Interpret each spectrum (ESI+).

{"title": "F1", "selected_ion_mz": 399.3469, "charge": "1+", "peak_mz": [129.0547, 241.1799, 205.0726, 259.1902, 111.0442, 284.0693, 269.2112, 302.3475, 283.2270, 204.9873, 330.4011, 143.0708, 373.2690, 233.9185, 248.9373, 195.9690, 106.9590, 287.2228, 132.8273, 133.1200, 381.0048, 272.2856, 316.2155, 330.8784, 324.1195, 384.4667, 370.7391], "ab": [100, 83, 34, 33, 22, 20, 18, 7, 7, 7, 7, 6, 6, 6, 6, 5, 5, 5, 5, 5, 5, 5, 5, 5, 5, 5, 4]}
C24H47O4+; most likely C24H46O4 as [M+H]+. No structure assigned. Class: Fatty Acyls. Confidence 0.95. Retention 32.0 min.
Peak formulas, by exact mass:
  m/z 283.2270 C17H31O3+
  m/z 269.2112 C16H29O3+
  m/z 259.1902 C14H27O4+
  m/z 241.1799 C14H25O3+
  m/z 143.0708 C7H11O3+
  m/z 129.0547 C6H9O3+
  m/z 111.0442 C6H7O2+

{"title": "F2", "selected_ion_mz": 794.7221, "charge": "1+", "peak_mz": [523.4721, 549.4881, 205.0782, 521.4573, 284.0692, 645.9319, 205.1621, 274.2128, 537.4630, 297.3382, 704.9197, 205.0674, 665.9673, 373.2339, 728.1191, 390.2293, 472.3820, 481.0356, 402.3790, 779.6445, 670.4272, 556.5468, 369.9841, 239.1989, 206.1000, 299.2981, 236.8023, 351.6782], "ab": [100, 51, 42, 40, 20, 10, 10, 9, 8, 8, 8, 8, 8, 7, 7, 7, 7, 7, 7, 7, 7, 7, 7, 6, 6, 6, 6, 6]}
triacylglycerol; TG 46:1; C49H92O6; [M+NH4]+. Only the total of carbons and double bonds is known. Retention 32.6 min.
Peak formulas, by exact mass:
  m/z 549.4881 C35H65O4+
  m/z 523.4721 C33H63O4+
  m/z 521.4573 C33H61O4+

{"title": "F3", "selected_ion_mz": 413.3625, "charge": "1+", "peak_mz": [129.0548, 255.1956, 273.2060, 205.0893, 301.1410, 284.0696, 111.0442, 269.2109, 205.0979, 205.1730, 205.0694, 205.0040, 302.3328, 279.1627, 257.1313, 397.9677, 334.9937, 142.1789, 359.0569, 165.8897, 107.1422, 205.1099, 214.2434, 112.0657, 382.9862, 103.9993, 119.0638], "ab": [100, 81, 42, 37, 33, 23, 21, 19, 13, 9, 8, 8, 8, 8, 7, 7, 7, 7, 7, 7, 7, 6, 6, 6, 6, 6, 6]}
C25H49O4+; most likely C25H48O4 as [M+H]+. No structure assigned. Class: Fatty Acyls. Confidence 0.95. Retention 36.6 min.
Peak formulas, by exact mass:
  m/z 273.2060 C15H29O4+
  m/z 269.2109 C16H29O3+
  m/z 255.1956 C15H27O3+
  m/z 129.0548 C6H9O3+
  m/z 111.0442 C6H7O2+
Structure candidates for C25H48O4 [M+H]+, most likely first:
  6-O-decyl 1-O-nonyl hexanedioate, CCCCCCCCCCOC(=O)CCCCC(=O)OCCCCCCCCC (in silico), p=8%
  1-O-decyl 6-O-(3,5,5-trimethylhexyl) hexanedioate, CCCCCCCCCCOC(=O)CCCCC(=O)OCCC(C)CC(C)(C)C, p=3%
  other, p=89%

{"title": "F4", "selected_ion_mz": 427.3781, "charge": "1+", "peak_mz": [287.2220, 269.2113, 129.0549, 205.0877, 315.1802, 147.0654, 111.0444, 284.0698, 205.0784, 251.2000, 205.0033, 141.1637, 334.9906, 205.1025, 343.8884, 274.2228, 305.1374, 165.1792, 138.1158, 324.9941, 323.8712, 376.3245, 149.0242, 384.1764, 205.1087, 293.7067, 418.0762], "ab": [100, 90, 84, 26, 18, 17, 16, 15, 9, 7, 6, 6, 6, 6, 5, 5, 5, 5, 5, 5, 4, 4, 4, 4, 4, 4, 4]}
C26H51O4+; most likely C26H50O4 as [M+H]+. No structure assigned. Class: Fatty Acyls. Confidence 0.97. Retention 36.6 min.
Peak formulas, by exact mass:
  m/z 287.2220 C16H31O4+
  m/z 269.2113 C16H29O3+
  m/z 147.0654 C6H11O4+
  m/z 141.1637 C10H21+
  m/z 129.0549 C6H9O3+
  m/z 111.0444 C6H7O2+
Structure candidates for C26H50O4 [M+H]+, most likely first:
  bis(8-methylnonyl) hexanedioate, CC(C)CCCCCCCOC(=O)CCCCC(=O)OCCCCCCCC(C)C, p=13%
  didecyl hexanedioate, CCCCCCCCCCOC(=O)CCCCC(=O)OCCCCCCCCCC, p=4%
  CC(C)CCCC(C)CCOC(=O)CCCCC(=O)OCCC(C)CCCC(C)C (in silico), p=3%
  other, p=80%

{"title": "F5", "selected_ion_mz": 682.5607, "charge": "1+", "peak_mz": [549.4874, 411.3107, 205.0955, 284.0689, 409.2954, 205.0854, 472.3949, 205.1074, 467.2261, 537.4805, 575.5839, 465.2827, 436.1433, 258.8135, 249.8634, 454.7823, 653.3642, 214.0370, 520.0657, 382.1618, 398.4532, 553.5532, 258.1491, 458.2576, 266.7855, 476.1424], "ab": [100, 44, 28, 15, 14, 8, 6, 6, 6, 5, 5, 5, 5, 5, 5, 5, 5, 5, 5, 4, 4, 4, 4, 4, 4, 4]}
Composition C40H76NO7+; not identified further. Class: Glycerolipids. Confidence 0.94. Retention 36.9 min.
Peak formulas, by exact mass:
  m/z 549.4874 C35H65O4+
  m/z 411.3107 C24H43O5+
  m/z 409.2954 C24H41O5+
  m/z 258.1491 C16H20NO2+
  m/z 205.1074 C9H17O5+
  m/z 205.0854 C12H13O3+

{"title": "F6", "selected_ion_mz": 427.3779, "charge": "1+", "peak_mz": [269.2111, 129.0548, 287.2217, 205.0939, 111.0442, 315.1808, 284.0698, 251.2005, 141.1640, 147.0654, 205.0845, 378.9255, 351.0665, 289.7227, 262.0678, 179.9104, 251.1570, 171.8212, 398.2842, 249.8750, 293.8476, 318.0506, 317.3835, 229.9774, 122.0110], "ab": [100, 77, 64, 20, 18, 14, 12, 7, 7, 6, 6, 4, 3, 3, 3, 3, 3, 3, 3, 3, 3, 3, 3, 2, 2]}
C26H51O4+; most likely C26H50O4 as [M+H]+. No structure assigned. Confidence 0.98. Retention 37.1 min.
Peak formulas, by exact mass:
  m/z 287.2217 C16H31O4+
  m/z 269.2111 C16H29O3+
  m/z 147.0654 C6H11O4+
  m/z 141.1640 C10H21+
  m/z 129.0548 C6H9O3+
  m/z 111.0442 C6H7O2+
Structure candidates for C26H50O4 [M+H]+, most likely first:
  bis(8-methylnonyl) hexanedioate, CC(C)CCCCCCCOC(=O)CCCCC(=O)OCCCCCCCC(C)C, p=21%
  didecyl hexanedioate, CCCCCCCCCCOC(=O)CCCCC(=O)OCCCCCCCCCC, p=4%
  CC(C)CCCC(C)CCOC(=O)CCCCC(=O)OCCC(C)CCCC(C)C (in silico), p=3%
  other, p=72%

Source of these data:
Sample origin: Chlorella sorokiniana
Mass spectrometer: LTQ Orbitrap
Sample: material: culture; extract: methanol
Dataset: Thesis - Chapter 3: Extraction Solvent
